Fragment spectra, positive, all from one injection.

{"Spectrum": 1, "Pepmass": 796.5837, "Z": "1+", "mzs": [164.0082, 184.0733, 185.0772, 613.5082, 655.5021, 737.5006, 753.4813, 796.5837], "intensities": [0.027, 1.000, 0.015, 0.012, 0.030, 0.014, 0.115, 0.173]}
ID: Composition C45H83NO8P+; not identified further. Likely class: Glycerophospholipids. (p = 0.95). Elutes at 451 s. CE 23.

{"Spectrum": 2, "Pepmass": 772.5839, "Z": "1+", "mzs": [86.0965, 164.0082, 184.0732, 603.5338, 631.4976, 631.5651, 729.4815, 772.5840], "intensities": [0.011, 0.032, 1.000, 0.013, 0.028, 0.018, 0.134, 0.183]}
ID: Composition C43H83NO8P+; not identified further. Likely class: Glycerophospholipids. (p = 1.00). Elutes at 460 s. CE 23.

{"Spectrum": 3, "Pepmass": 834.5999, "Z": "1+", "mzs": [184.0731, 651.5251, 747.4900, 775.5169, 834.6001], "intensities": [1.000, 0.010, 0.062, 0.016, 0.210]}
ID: Ion C48H85NO8P+, likely [M+H]+ of C48H84NO8P; structure open. (p = 0.93). Elutes at 455 s. CE 23.

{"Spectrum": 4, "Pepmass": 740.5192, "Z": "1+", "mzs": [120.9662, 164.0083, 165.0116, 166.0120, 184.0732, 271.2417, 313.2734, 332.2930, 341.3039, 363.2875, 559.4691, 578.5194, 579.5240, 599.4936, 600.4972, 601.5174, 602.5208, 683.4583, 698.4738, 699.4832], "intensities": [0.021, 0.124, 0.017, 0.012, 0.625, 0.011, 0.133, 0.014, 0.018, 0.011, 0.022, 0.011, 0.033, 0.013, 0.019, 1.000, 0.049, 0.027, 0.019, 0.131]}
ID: Composition C39H76NNaO8P+; not identified further. Another ion of the same compound would help confirm this. (p = 0.98). Elutes at 447 s. CE 23.

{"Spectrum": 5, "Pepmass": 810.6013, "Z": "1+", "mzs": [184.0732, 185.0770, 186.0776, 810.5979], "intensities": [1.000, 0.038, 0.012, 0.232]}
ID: Ion C46H85NO8P+, likely [M+H]+ of C46H84NO8P; structure open. Likely class: Glycerophospholipids. (p = 0.96). Elutes at 449 s. CE 23.

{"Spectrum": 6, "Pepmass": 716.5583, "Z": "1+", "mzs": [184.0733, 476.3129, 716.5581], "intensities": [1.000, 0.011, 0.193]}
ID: Ion C40H79NO7P+, likely [M+H]+ of C40H78NO7P; structure open. (p = 0.98). Elutes at 461 s. CE 23.

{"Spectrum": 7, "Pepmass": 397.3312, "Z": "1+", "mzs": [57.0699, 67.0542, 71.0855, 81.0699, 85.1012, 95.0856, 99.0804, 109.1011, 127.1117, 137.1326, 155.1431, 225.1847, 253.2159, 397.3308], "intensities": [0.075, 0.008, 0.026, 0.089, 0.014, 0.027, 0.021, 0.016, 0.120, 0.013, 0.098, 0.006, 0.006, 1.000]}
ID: Composition C24H45O4+; not identified further. Likely class: Fatty Acyls. (p = 0.99). Elutes at 452 s. CE 23.

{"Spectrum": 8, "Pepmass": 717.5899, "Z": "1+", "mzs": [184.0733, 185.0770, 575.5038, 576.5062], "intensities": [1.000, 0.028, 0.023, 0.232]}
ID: Ion C40H82N2O6P+, likely [M+H]+ of C40H81N2O6P; structure open. Likely class: Sphingolipids. (p = 1.00). Elutes at 433 s. CE 23.

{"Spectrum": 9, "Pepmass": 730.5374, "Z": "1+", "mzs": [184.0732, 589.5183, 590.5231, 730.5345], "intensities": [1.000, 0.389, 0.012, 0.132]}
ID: Composition C40H77NO8P+; not identified further. Likely class: Glycerophospholipids. (p = 1.00). Elutes at 440 s. CE 23.

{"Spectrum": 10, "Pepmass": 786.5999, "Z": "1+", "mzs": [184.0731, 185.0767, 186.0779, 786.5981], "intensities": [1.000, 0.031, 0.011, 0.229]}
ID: Composition C44H85NO8P+; not identified further. Likely class: Glycerophospholipids. (p = 0.99). Elutes at 453 s. CE 23.

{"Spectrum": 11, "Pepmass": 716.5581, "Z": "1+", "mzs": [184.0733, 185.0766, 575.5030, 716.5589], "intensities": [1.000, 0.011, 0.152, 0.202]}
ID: Ion C40H79NO7P+, likely [M+H]+ of C40H78NO7P; structure open. (p = 0.95). Elutes at 439 s. CE 23.

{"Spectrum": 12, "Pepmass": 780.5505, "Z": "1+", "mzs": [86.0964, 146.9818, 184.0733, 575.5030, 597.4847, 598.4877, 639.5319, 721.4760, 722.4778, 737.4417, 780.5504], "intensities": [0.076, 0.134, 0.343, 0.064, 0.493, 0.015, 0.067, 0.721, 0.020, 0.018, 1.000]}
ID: Composition C42H80NNaO8P+; not identified further. Likely class: Glycerophospholipids. (p = 0.99). Elutes at 445 s. CE 23.

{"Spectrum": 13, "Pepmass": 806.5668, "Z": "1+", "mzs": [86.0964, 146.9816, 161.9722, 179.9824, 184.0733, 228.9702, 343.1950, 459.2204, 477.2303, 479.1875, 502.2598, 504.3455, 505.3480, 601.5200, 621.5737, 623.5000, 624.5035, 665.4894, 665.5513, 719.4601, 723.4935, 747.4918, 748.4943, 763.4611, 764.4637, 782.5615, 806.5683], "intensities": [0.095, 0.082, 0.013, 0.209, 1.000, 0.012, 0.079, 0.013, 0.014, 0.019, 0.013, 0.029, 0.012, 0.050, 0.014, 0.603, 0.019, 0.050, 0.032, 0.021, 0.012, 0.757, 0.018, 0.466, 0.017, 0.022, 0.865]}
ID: Composition C44H82NNaO8P+; not identified further. (p = 0.90). Elutes at 457 s. CE 23.

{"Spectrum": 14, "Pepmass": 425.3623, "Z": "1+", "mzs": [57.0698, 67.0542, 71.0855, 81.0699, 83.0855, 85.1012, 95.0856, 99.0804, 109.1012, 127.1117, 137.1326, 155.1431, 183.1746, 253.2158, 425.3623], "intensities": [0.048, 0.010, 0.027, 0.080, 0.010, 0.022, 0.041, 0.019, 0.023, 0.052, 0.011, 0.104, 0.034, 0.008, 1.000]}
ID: Composition C26H49O4+; not identified further. (p = 1.00). Elutes at 440 s. CE 23.

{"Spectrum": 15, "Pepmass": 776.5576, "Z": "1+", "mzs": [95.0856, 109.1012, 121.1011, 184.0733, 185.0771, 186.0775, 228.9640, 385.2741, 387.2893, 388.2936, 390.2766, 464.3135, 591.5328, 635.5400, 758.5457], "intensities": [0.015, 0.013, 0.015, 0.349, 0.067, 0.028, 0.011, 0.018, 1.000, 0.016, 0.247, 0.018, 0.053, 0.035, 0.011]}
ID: Composition C45H79NO7P+; not identified further. Likely class: Glycerophospholipids. (p = 1.00). Elutes at 457 s. CE 23.

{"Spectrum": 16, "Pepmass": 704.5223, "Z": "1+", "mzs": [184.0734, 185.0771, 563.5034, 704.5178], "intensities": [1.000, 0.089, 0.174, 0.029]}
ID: Composition C38H75NO8P+; not identified further. (p = 0.98). Elutes at 435 s. CE 23.

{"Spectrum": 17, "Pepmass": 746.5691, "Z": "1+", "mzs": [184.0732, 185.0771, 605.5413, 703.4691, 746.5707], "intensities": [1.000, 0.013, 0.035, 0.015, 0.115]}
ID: Ion C41H81NO8P+, likely [M+H]+ of C41H80NO8P; structure open. Likely class: Glycerophospholipids. (p = 0.98). Elutes at 463 s. CE 23.

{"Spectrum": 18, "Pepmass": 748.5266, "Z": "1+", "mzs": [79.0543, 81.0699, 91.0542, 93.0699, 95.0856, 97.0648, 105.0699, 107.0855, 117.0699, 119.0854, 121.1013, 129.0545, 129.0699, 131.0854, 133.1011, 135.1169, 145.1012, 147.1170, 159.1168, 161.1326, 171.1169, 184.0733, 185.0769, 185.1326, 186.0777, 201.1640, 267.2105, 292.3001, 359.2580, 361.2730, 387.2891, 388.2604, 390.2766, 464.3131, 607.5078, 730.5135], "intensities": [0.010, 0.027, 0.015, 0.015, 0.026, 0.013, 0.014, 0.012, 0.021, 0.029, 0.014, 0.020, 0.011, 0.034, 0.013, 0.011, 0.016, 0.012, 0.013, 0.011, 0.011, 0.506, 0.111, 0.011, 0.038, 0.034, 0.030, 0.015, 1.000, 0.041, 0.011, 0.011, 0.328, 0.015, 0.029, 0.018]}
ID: Composition C43H75NO7P+; not identified further. Likely class: Glycerophospholipids. (p = 1.00). Elutes at 433 s. CE 23.

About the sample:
Species: Homo sapiens
Acquired on: Thermo Orbitrap Exploris 240
Study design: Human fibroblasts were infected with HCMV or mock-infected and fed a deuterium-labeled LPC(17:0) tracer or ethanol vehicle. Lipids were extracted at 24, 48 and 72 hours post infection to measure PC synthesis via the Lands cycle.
Treatment: HCMV infection (TB40/E-GFP)
Material: cultured fibroblast cells
Strain: HFF-hTERT fibroblasts
Time: 72 hours post infection
Dataset: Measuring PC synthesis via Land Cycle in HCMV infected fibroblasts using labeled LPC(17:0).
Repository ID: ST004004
